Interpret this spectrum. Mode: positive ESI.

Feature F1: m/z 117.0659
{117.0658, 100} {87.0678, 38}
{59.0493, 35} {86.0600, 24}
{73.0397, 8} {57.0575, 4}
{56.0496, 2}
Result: Putatively N-Nitrosomorpholine (C4H8N2O2, [M+H]+): O=NN1CCOCC1. Compound class: Organoheterocyclic compounds / Oxazinanes. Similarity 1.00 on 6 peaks.
